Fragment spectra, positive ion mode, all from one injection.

add_spectrum(Id="F1", Precursor=140.0819, PrecursorCharge="1+", mzs=np.array([57.9354,58.0292,71.0610,89.0397,97.0767,98.0716,99.0555,99.0919,116.9719,122.0713,140.0815]), intensities=np.array([71,117,62,62,60,1000,77,55,314,510,244]), ion=["","C2H4NO+ (loss of C4H6N2)","C3H7N2+ (loss of C3H3NO)","","C5H9N2+ (loss of HNCO)","C4H8N3+ (loss of C2H2O)","C4H7N2O+ (loss of C2H3N)","","","C6H8N3+ (loss of H2O)","C6H10N3O+ precursor"])
Ion C6H10N3O+, likely [M+H]+ of C6H9N3O; structure open. Class: Organonitrogen compounds. Estimated probability 0.96. Retention time: 7.2 min.
Chance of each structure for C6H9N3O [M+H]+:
  N-(1-methylpyrazol-4-yl)acetamide, CC(=O)Nc1cnn(C)c1: 0.07
  N-(2-methyl-1H-imidazol-5-yl)acetamide, CC(=O)Nc1cnc(C)[nH]1: 0.06
  not listed: 0.87

add_spectrum(Id="F2", Precursor=219.1743, PrecursorCharge="1+", mzs=np.array([69.0338,81.9732,107.0856,133.1006,135.0799,165.9166,203.1435,219.1744]), intensities=np.array([36,40,85,42,48,37,212,1000]), ion=["C4H5O+","","C8H11+","C10H13+ (loss of C5H10O)","C9H11O+ (loss of C6H12)","","C14H19O+ (loss of CH4)","C15H23O+ precursor"])
Composition C15H23O+; not identified further. Estimated probability 0.97. Retention time: 5.2 min.
Chance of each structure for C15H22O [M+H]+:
  Mustakone, CC1=CC(=O)C2C3C(C(C)C)CCC2(C)C13: 0.11
  CC1(C)CCC=C2C(=O)CC3C(C21)C3(C)C: 0.04
  not listed: 0.85

add_spectrum(Id="F3", Precursor=179.0928, PrecursorCharge="1+", mzs=np.array([56.0138,77.9427,95.0605,113.9456,137.0822,138.1032,165.0677,179.0926]), intensities=np.array([61,50,286,49,1000,53,56,130]), ion=["C2H2NO+","","C5H7N2+ (loss of C3H4N2O)","","C6H9N4+ (loss of C2H2O)","","","C8H11N4O+ precursor"])
Composition C8H11N4O+; not identified further. Estimated probability 0.98. Retention time: 7.5 min.
Chance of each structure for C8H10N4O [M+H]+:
  5-methyl-3-[(5-methylpyrazol-1-yl)methyl]-1,2,4-oxadiazole, Cc1nc(Cn2nccc2C)no1: 0.05
  5-methyl-3-[(4-methylpyrazol-1-yl)methyl]-1,2,4-oxadiazole, Cc1cnn(Cc2noc(C)n2)c1: 0.05
  not listed: 0.90

add_spectrum(Id="F4", Precursor=128.1184, PrecursorCharge="1+", mzs=np.array([55.0549,58.0658,59.0610,70.0658,72.0815,85.0403,85.0762,86.0605,100.0871,111.0920,128.1177]), intensities=np.array([61,313,49,419,292,34,46,272,56,1000,141]), ion=["C4H7+ (loss of C2H7N3)","C3H8N+ (loss of C3H6N2)","C2H7N2+ (loss of C4H7N)","C4H8N+ (loss of C2H6N2)","C4H10N+ (loss of C2H4N2)","","C4H9N2+ (loss of C2H5N)","","C4H10N3+ (loss of C2H4)","C6H11N2+ (loss of NH3)","C6H14N3+ precursor"])
Ion C6H14N3+, likely [M+H]+ of C6H13N3; structure open. Estimated probability 0.94. Retention time: 8.0 min.

add_spectrum(Id="F5", Precursor=128.1071, PrecursorCharge="1+", mzs=np.array([55.0548,58.0294,69.0704,72.0813,82.0658,83.0859,86.0968,115.0315,128.1071]), intensities=np.array([123,214,73,246,77,79,58,39,1000]), ion=["C4H7+ (loss of C3H7NO)","C2H4NO+ (loss of C5H10)","C5H9+ (loss of C2H5NO)","C4H10N+ (loss of C3H4O)","C5H8N+ (loss of C2H6O)","C6H11+ (loss of CH3NO)","C5H12N+ (loss of C2H2O)","","C7H14NO+ precursor"])
Composition C7H14NO+; not identified further. Estimated probability 0.97. Retention time: 5.2 min.

add_spectrum(Id="F6", Precursor=153.1136, PrecursorCharge="1+", mzs=np.array([59.0611,68.0499,70.0659,71.0610,85.0765,94.0656,95.0609,110.0719,111.0790,111.0920,112.0872,126.1029,136.0866,153.1135]), intensities=np.array([45,77,270,98,184,62,242,227,73,240,893,102,285,1000]), ion=["C2H7N2+ (loss of C5H6N2)","C4H6N+ (loss of C3H7N3)","C4H8N+ (loss of C3H5N3)","C3H7N2+ (loss of C4H6N2)","C4H9N2+ (loss of C3H4N2)","C6H8N+ (loss of CH5N3)","C5H7N2+ (loss of C2H6N2)","C5H8N3+ (loss of C2H5N)","","C6H11N2+ (loss of CH2N2)","C5H10N3+ (loss of C2H3N)","C6H12N3+ (loss of HCN)","C7H10N3+ (loss of NH3)","C7H13N4+ precursor"])
Composition C7H13N4+; not identified further. Estimated probability 1.00. Retention time: 8.1 min.

add_spectrum(Id="F7", Precursor=124.0871, PrecursorCharge="1+", mzs=np.array([66.8838,83.0609,118.9638,124.0870]), intensities=np.array([40,101,42,1000]), ion=["","C4H7N2+ (loss of C2H3N)","","C6H10N3+ precursor"])
Composition C6H10N3+; not identified further. Estimated probability 0.91. Retention time: 5.3 min.

add_spectrum(Id="F8", Precursor=140.0819, PrecursorCharge="1+", mzs=np.array([57.0453,58.0293,58.0658,82.0658,98.0717,99.0550,116.9719,122.0716,137.1297,140.0819]), intensities=np.array([63,188,62,63,1000,60,120,487,44,349]), ion=["C2H5N2+ (loss of C4H5NO)","C2H4NO+ (loss of C4H6N2)","C3H8N+ (loss of C3H2N2O)","C5H8N+ (loss of CH2N2O)","C4H8N3+ (loss of C2H2O)","C4H7N2O+ (loss of C2H3N)","","C6H8N3+ (loss of H2O)","","C6H10N3O+ precursor"])
Composition C6H10N3O+; not identified further. Class: Organonitrogen compounds. Estimated probability 1.00. Retention time: 8.0 min.

add_spectrum(Id="F9", Precursor=165.1136, PrecursorCharge="1+", mzs=np.array([59.0610,83.0606,107.0606,115.9640,124.0869,133.9756,148.0869,165.1133]), intensities=np.array([62,235,1000,125,580,89,801,384]), ion=["C2H7N2+","C4H7N2+ (loss of C4H6N2)","C6H7N2+ (loss of C2H6N2)","","C6H10N3+ (loss of C2H3N)","","C8H10N3+ (loss of NH3)","C8H13N4+ precursor"])
Composition C8H13N4+; not identified further. Estimated probability 1.00. Retention time: 8.2 min.

add_spectrum(Id="F10", Precursor=207.1241, PrecursorCharge="1+", mzs=np.array([66.0345,80.9480,83.0608,84.0448,118.9029,124.0872,133.9752,148.0868,165.1134,166.0977,190.0958,207.1231]), intensities=np.array([58,77,413,135,48,505,53,438,1000,335,51,316]), ion=["C4H4N+","","C4H7N2+","C4H6NO+","","C6H10N3+ (loss of C4H5NO)","","C8H10N3+ (loss of C2H5NO)","C8H13N4+ (loss of C2H2O)","C8H12N3O+ (loss of C2H3N)","","C10H15N4O+ precursor"])
Composition C10H15N4O+; not identified further. Estimated probability 1.00. Retention time: 8.1 min.

add_spectrum(Id="F11", Precursor=279.2320, PrecursorCharge="1+", mzs=np.array([55.0549,67.0548,69.0705,79.0551,81.0704,83.0858,93.0700,95.0859,107.0858,109.1016,121.1012,123.1163,123.8687,131.0853,133.1015,135.1167,137.1320,159.1162,173.1326,177.1278,219.0562,279.2320]), intensities=np.array([82,988,57,59,1000,78,140,929,118,331,96,109,59,91,69,133,82,75,72,63,68,92]), ion=["C4H7+","C5H7+","C5H9+","C6H7+","C6H9+","C6H11+","C7H9+","C7H11+","C8H11+","C8H13+","C9H13+","C9H15+","","C10H11+","C10H13+","C10H15+","C10H17+","","","C12H17O+","","C18H31O2+ precursor"])
Composition C18H31O2+; not identified further. Class: Fatty Acyls. Estimated probability 1.00. Retention time: 5.6 min.

add_spectrum(Id="F12", Precursor=128.1184, PrecursorCharge="1+", mzs=np.array([51.9767,55.0549,57.0707,58.0658,70.0657,72.0812,85.0765,86.0601,111.0919,128.1179]), intensities=np.array([49,104,52,111,373,518,56,85,1000,112]), ion=["","C4H7+ (loss of C2H7N3)","C4H9+ (loss of C2H5N3)","C3H8N+ (loss of C3H6N2)","C4H8N+ (loss of C2H6N2)","C4H10N+ (loss of C2H4N2)","C4H9N2+ (loss of C2H5N)","","C6H11N2+ (loss of NH3)","C6H14N3+ precursor"])
Ion C6H14N3+, likely [M+H]+ of C6H13N3; structure open. Estimated probability 0.94. Retention time: 7.6 min.

add_spectrum(Id="F13", Precursor=170.0964, PrecursorCharge="1+", mzs=np.array([92.0500,93.0578,104.9603,113.1236,152.0700,170.0965]), intensities=np.array([110,102,17,17,35,1000]), ion=["C6H6N+ (loss of C6H6)","C6H7N+•","","","","C12H12N+ precursor"])
Composition C12H12N+; not identified further. Class: Benzene and substituted derivatives. Estimated probability 1.00. Retention time: 6.5 min.

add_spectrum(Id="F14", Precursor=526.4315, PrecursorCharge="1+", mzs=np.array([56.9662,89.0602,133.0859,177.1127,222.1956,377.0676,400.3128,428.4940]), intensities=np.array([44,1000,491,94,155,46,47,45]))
Ion C27H60NO8+, likely [M+NH4]+ of C27H56O8; structure open. Estimated probability 0.94. Retention time: 6.0 min.
Chance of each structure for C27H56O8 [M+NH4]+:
  CCCCCCCCCCCCCOCCOCCOCCOCCOCCOCCOCCO: 0.19
  CCCCCCCCCCCC(C)OCCOCCOCCOCCOCCOCCOCCO (in silico): 0.10
  not listed: 0.71

add_spectrum(Id="F15", Precursor=163.0978, PrecursorCharge="1+", mzs=np.array([54.0345,81.0453,82.0530,95.0607,98.0719,108.9405,122.0714,123.0789,136.0871,140.0819,146.0710,163.0977]), intensities=np.array([1000,579,131,36,40,32,426,91,94,144,38,337]), ion=["C3H4N+","C4H5N2+ (loss of C4H6N2)","","","","","C6H8N3+ (loss of C2H3N)","","C7H10N3+ (loss of HCN)","","","C8H11N4+ precursor"])
Composition C8H11N4+; not identified further. Estimated probability 1.00. Retention time: 7.3 min.

add_spectrum(Id="F16", Precursor=179.0928, PrecursorCharge="1+", mzs=np.array([56.0138,68.0501,69.0455,95.0607,97.0401,110.0715,120.0558,124.0869,137.0822,161.0823,179.0930]), intensities=np.array([58,96,34,366,74,42,94,32,1000,40,184]), ion=["C2H2NO+","C4H6N+","","C5H7N2+ (loss of C3H4N2O)","C4H5N2O+ (loss of C4H6N2)","C5H8N3+ (loss of C3H3NO)","C6H6N3+ (loss of C2H5NO)","","C6H9N4+ (loss of C2H2O)","","C8H11N4O+ precursor"])
Composition C8H11N4O+; not identified further. Estimated probability 1.00. Retention time: 8.0 min.

add_spectrum(Id="F17", Precursor=332.3311, PrecursorCharge="1+", mzs=np.array([53.0836,58.0658,91.0547,205.0742,240.2686,332.3311]), intensities=np.array([48,292,840,56,524,1000]), ion=["","C3H8N+","C7H7+","","C16H34N+ (loss of C7H8)","C23H42N+ precursor"])
Benzyl-dimethyl-tetradecylammonium, CCCCCCCCCCCCCC[N+](C)(C)Cc1ccccc1 or a close isomer (C23H42N, [M]+). Estimated probability 0.96. Retention time: 5.4 min.
Chance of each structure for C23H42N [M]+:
  Benzyl-dimethyl-tetradecylammonium, CCCCCCCCCCCCCC[N+](C)(C)Cc1ccccc1: 0.96
  not listed: 0.04

add_spectrum(Id="F18", Precursor=163.0978, PrecursorCharge="1+", mzs=np.array([53.9842,54.0345,81.0452,82.0531,95.0608,98.0719,122.0716,123.0795,132.8829,136.0868,140.0820,145.9569,163.0979]), intensities=np.array([32,1000,514,91,58,51,452,68,37,104,125,39,346]), ion=["","C3H4N+","C4H5N2+ (loss of C4H6N2)","","C5H7N2+ (loss of C3H4N2)","C4H8N3+ (loss of C4H3N)","C6H8N3+ (loss of C2H3N)","","","C7H10N3+ (loss of HCN)","","","C8H11N4+ precursor"])
Composition C8H11N4+; not identified further. Estimated probability 1.00. Retention time: 6.7 min.

add_spectrum(Id="F19", Precursor=219.1743, PrecursorCharge="1+", mzs=np.array([59.0324,100.9482,121.1017,203.1427,219.1743]), intensities=np.array([28,34,39,245,1000]), ion=["","","C9H13+ (loss of C6H10O)","C14H19O+ (loss of CH4)","C15H23O+ precursor"])
Composition C15H23O+; not identified further. Estimated probability 0.98. Retention time: 5.8 min.
Chance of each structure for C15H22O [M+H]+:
  2,2,3,4,5,6,7-heptamethyl-4H-1-benzofuran, CC1=C2OC(C)(C)C(C)=C2C(C)C(C)=C1C: 0.07
  2-[1-methyl-2,4-bis(prop-1-en-2-yl)cyclohexyl]ethenone, C=C(C)C1CCC(C)(C=C=O)C(C(=C)C)C1: 0.06
  C=C(C)C1(CCC=C=O)CCC(C)=CC1C: 0.04
  Turmerone, CC(C)=CC(=O)CC(C)C1=CCC(C)=CC1: 0.03
  not listed: 0.80

add_spectrum(Id="F20", Precursor=199.1693, PrecursorCharge="1+", mzs=np.array([55.0549,69.0705,71.0495,72.0449,74.0970,83.0858,100.0760,111.1171,117.1023]), intensities=np.array([116,1000,68,50,803,86,245,503,27]), ion=["C4H7+","C5H9+","C4H7O+","","","C6H11+","","C8H15+ (loss of C4H8O2)",""])
Ion C12H23O2+, likely [M+H]+ of C12H22O2; structure open. Estimated probability 0.97. Retention time: 6.0 min.

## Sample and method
Listed for the study as a whole: Botrytis cinerea, Bacillus subtilis
Mass spectrometer: Q Exactive HF
Study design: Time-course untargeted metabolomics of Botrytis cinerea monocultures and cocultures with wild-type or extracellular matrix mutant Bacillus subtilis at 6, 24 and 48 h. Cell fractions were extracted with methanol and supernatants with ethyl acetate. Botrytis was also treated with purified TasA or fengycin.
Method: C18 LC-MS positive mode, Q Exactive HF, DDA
Study: Botrytis-Bacillus - Interaction
Keywords: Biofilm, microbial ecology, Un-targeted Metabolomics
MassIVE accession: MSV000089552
